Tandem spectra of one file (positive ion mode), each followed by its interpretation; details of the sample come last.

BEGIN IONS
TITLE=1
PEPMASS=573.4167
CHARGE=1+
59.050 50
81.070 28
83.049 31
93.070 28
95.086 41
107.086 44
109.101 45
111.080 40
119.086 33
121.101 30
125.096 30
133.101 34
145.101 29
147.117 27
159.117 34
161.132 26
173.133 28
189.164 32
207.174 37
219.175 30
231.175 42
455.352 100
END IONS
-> Precursor ion composition C35H57O6+; no structure assigned. RT 235 s.
Assigned peaks: 59.050: C3H7O+; 81.070: C6H9+; 83.049: C5H7O+; 93.070: C7H9+; 95.086: C7H11+; 107.086: C8H11+; 109.101: C8H13+; 111.080: C7H11O+; 119.086: C9H11+; 121.101: C9H13+; 125.096: C8H13O+; 133.101: C10H13+; 145.101: C11H13+; 147.117: C11H15+; 159.117: C12H15+; 161.132: C12H17+; 173.133: C13H17+; 189.164: C14H21+; 207.174: C14H23O+; 219.175: C15H23O+; 231.175: C16H23O+; 455.352: C30H47O3+ (loss of C5H10O3)

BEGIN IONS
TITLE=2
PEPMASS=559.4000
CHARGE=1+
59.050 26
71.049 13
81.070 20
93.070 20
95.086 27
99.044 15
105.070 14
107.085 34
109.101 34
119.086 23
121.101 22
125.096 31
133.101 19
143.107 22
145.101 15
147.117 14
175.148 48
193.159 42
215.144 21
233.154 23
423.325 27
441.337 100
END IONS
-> Best ion formula, uncertain: C34H55O6+. RT 237 s.
Assigned peaks: 59.050: C3H7O+; 71.049: C4H7O+; 81.070: C6H9+; 93.070: C7H9+; 95.086: C7H11+; 99.044: C5H7O2+; 105.070: C8H9+; 107.085: C8H11+; 109.101: C8H13+; 119.086: C9H11+; 121.101: C9H13+; 125.096: C8H13O+; 133.101: C10H13+; 143.107: C8H15O2+; 145.101: C11H13+; 147.117: C11H15+; 175.148: C13H19+; 193.159: C13H21O+; 215.144: C15H19O+; 233.154: C15H21O2+; 423.325: C29H43O2+ (loss of C5H12O4); 441.337: C29H45O3+ (loss of C5H10O3)

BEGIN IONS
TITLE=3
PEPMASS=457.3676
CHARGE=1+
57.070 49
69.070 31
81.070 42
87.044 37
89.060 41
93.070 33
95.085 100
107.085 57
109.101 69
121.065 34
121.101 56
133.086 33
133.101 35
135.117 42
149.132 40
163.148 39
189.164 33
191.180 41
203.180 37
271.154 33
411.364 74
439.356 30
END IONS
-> [M+H]+ of C30H48O3. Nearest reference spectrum Ursolic acid, CC1CCC2(C(=O)O)CCC3(C)C(=CCC4C5(C)CCC(O)C(C)(C)C5CCC43C)C2C1C; the fit is partial, so an isomer is as likely. Ambiguous: Oleanolic acid (CC1(C)CCC2(C(=O)O)CCC3(C)C(=CCC4C5(C)CCC(O)C(C)(C)C5CCC43C)C2C1) fits too. RT 318 s.
Assigned peaks: 57.070: C4H9+; 69.070: C5H9+; 81.070: C6H9+; 93.070: C7H9+; 95.085: C7H11+; 107.085: C8H11+; 109.101: C8H13+; 121.101: C9H13+; 133.101: C10H13+; 135.117: C10H15+; 149.132: C11H17+; 163.148: C12H19+; 189.164: C14H21+; 191.180: C14H23+; 203.180: C15H23+; 411.364: C29H47O+ (loss of CH2O2); 439.356: C30H47O2+ (loss of H2O)

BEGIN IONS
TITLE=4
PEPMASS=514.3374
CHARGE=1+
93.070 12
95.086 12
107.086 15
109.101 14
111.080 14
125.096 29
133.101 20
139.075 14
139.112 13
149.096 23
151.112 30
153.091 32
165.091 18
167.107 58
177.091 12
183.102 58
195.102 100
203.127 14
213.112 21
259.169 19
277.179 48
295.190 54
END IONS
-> Ion C27H48NO8+, likely [M+NH4]+ of C27H44O8; structure open. RT 262 s.
Assigned peaks: 93.070: C7H9+; 95.086: C7H11+; 107.086: C8H11+; 109.101: C8H13+; 111.080: C7H11O+; 125.096: C8H13O+; 133.101: C10H13+; 139.075: C8H11O2+; 139.112: C9H15O+; 149.096: C10H13O+; 151.112: C10H15O+; 153.091: C9H13O2+; 165.091: C10H13O2+; 167.107: C10H15O2+; 177.091: C11H13O2+; 183.102: C10H15O3+; 195.102: C11H15O3+; 203.127: C10H19O4+; 213.112: C11H17O4+; 259.169: C17H23O2+; 277.179: C17H25O3+; 295.190: C17H27O4+

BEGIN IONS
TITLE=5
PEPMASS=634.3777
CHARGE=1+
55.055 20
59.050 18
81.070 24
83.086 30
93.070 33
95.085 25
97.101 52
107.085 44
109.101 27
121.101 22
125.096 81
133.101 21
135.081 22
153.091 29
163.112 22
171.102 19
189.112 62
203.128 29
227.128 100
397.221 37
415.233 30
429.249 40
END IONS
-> Ion C31H56NO12+, likely [M+NH4]+ of C31H52O12; structure open. RT 256 s.
Assigned peaks: 55.055: C4H7+; 59.050: C3H7O+; 81.070: C6H9+; 83.086: C6H11+; 93.070: C7H9+; 95.085: C7H11+; 97.101: C7H13+; 107.085: C8H11+; 109.101: C8H13+; 121.101: C9H13+; 125.096: C8H13O+; 133.101: C10H13+; 135.081: C9H11O+; 153.091: C9H13O2+; 163.112: C11H15O+; 171.102: C9H15O3+; 189.112: C9H17O4+; 203.128: C10H19O4+; 227.128: C12H19O4+; 397.221: C21H33O7+; 415.233: C21H35O8+; 429.249: C22H37O8+

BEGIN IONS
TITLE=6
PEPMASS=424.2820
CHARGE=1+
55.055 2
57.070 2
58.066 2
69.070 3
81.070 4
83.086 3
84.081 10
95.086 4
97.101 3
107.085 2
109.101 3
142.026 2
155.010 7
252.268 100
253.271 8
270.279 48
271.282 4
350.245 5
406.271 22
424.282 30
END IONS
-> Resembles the [M+H]+ spectrum of LPE O-16:1 (m/z 438.2979); the precursor differs by -CH2. Likely C20H42NO6P, observed as [M+H]+. Most simply one CH2 fewer (demethylated form or lower homolog), position undetermined. The scaffold is a hypothesis. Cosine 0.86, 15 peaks. RT 248 s.
Assigned peaks: 69.070: C5H9+; 81.070: C6H9+; 83.086: C6H11+; 84.081: C5H10N+; 95.086: C7H11+; 97.101: C7H13+; 142.026: C2H9NO4P+; 155.010: C3H8O5P+; 252.268: C17H34N+ (loss of C3H9O6P); 270.279: C17H36NO+ (loss of C3H7O5P); 350.245: C17H37NO4P+ (loss of C3H6O2); 406.271: C20H41NO5P+ (loss of H2O); 424.282: C20H43NO6P+ precursor

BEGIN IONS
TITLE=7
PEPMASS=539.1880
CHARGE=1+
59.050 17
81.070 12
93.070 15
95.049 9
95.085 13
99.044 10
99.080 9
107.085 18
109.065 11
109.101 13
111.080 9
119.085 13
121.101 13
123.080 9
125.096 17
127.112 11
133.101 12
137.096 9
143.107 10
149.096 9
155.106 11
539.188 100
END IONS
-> Ion C27H32NaO10+, likely [M+Na]+ of C27H32O10; structure open. Another ion of the same compound would help confirm this. RT 259 s.
Assigned peaks: 59.050: C3H7O+; 81.070: C6H9+; 93.070: C7H9+; 95.049: C6H7O+; 95.085: C7H11+; 99.044: C5H7O2+; 99.080: C6H11O+; 107.085: C8H11+; 109.065: C7H9O+; 109.101: C8H13+; 111.080: C7H11O+; 119.085: C9H11+; 121.101: C9H13+; 123.080: C8H11O+; 125.096: C8H13O+; 127.112: C8H15O+; 133.101: C10H13+; 137.096: C9H13O+; 143.107: C8H15O2+; 149.096: C10H13O+; 155.106: C9H15O2+; 539.188: C27H32NaO10+ precursor

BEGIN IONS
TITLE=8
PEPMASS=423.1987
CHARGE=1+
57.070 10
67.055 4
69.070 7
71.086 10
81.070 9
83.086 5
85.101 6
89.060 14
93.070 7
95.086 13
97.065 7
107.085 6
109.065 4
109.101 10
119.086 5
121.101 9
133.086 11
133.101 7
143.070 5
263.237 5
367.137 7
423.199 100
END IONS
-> Ion C20H32NaO8+, likely [M+Na]+ of C20H32O8; structure open. Another ion of the same compound would help confirm this. RT 280 s.
Assigned peaks: 57.070: C4H9+; 67.055: C5H7+; 69.070: C5H9+; 71.086: C5H11+; 81.070: C6H9+; 83.086: C6H11+; 85.101: C6H13+; 89.060: C4H9O2+; 93.070: C7H9+; 95.086: C7H11+; 97.065: C6H9O+; 107.085: C8H11+; 109.065: C7H9O+; 109.101: C8H13+; 119.086: C9H11+; 121.101: C9H13+; 133.086: C6H13O3+; 133.101: C10H13+; 143.070: C7H11O3+; 367.137: C16H24NaO8+ (loss of C4H8); 423.199: C20H32NaO8+ precursor

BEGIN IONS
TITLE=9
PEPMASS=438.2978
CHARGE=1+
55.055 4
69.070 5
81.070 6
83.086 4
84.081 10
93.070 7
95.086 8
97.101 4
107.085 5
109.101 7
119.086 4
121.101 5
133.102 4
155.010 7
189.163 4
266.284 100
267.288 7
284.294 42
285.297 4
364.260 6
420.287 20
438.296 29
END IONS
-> Tentative: LPE O-16:1 (C21H44NO6P, [M+H]+). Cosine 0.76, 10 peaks. RT 265 s.
Assigned peaks: 81.070: C6H9+; 83.086: C6H11+; 84.081: C5H10N+; 95.086: C7H11+; 97.101: C7H13+; 155.010: C3H8O5P+; 266.284: C18H36N+ (loss of C3H9O6P); 284.294: C18H38NO+ (loss of C3H7O5P); 364.260: C18H39NO4P+ (loss of C3H6O2); 420.287: C21H43NO5P+ (loss of H2O); 438.296: C21H45NO6P+ precursor

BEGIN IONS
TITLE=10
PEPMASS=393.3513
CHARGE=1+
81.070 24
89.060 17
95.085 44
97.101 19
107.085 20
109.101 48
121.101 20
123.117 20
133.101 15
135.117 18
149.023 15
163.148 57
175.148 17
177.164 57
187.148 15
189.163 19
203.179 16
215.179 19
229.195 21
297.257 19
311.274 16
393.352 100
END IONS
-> The ion is C29H45+. RT 330 s.
Assigned peaks: 81.070: C6H9+; 95.085: C7H11+; 97.101: C7H13+; 107.085: C8H11+; 109.101: C8H13+; 121.101: C9H13+; 123.117: C9H15+; 133.101: C10H13+; 135.117: C10H15+; 163.148: C12H19+; 175.148: C13H19+; 177.164: C13H21+; 187.148: C14H19+; 189.163: C14H21+; 203.179: C15H23+ (loss of C14H22); 215.179: C16H23+ (loss of C13H22); 229.195: C17H25+ (loss of C12H20); 297.257: C22H33+ (loss of C7H12); 311.274: C23H35+ (loss of C6H10); 393.352: C29H45+ precursor

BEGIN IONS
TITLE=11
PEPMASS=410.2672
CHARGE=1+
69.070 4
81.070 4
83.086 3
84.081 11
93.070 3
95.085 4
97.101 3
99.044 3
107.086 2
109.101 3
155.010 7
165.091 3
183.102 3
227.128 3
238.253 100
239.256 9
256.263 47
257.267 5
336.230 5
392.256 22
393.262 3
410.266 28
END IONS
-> [M+H]+ of LPE O-14:1, C19H40NO6P. RT 236 s.
Assigned peaks: 69.070: C5H9+; 84.081: C5H10N+; 95.085: C7H11+; 155.010: C3H8O5P+; 238.253: C16H32N+ (loss of C3H9O6P); 256.263: C16H34NO+ (loss of C3H7O5P); 336.230: C16H35NO4P+ (loss of C3H6O2); 392.256: C19H39NO5P+ (loss of H2O); 410.266: C19H41NO6P+ precursor

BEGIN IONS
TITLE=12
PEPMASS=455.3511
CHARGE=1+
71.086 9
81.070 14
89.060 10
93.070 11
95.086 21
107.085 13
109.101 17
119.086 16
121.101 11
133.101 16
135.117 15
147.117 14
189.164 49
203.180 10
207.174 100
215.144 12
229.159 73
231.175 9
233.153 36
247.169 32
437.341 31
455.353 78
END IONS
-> The ion is C30H47O3+. RT 307 s.
Assigned peaks: 71.086: C5H11+; 81.070: C6H9+; 93.070: C7H9+; 95.086: C7H11+; 107.085: C8H11+; 109.101: C8H13+; 119.086: C9H11+; 121.101: C9H13+; 133.101: C10H13+; 135.117: C10H15+; 147.117: C11H15+; 189.164: C14H21+; 203.180: C15H23+; 207.174: C14H23O+; 215.144: C15H19O+; 229.159: C16H21O+; 231.175: C16H23O+; 233.153: C15H21O2+; 247.169: C16H23O2+; 437.341: C30H45O2+ (loss of H2O); 455.353: C30H47O3+ precursor

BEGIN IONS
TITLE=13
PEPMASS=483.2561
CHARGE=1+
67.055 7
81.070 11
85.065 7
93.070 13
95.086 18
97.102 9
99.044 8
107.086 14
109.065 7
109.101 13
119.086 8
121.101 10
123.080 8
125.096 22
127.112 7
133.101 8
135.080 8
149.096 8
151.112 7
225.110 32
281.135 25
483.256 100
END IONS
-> Ion C23H40NaO9+, likely [M+Na]+ of C23H40O9; structure open. RT 250 s.
Assigned peaks: 67.055: C5H7+; 81.070: C6H9+; 85.065: C5H9O+; 93.070: C7H9+; 95.086: C7H11+; 97.102: C7H13+; 99.044: C5H7O2+; 107.086: C8H11+; 109.065: C7H9O+; 109.101: C8H13+; 119.086: C9H11+; 121.101: C9H13+; 123.080: C8H11O+; 125.096: C8H13O+; 127.112: C8H15O+; 133.101: C10H13+; 135.080: C9H11O+; 149.096: C10H13O+; 151.112: C10H15O+; 225.110: C10H18NaO4+; 281.135: C13H22NaO5+; 483.256: C23H40NaO9+ precursor

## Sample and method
Source given for the study: environmental samples
Acquired on: Q Exactive
Preparation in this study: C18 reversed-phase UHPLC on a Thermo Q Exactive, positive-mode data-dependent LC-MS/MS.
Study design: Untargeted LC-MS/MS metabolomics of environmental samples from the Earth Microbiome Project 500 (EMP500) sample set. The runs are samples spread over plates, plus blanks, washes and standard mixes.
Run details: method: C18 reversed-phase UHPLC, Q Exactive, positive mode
Data set: EMP 500 Metabolomics
Repository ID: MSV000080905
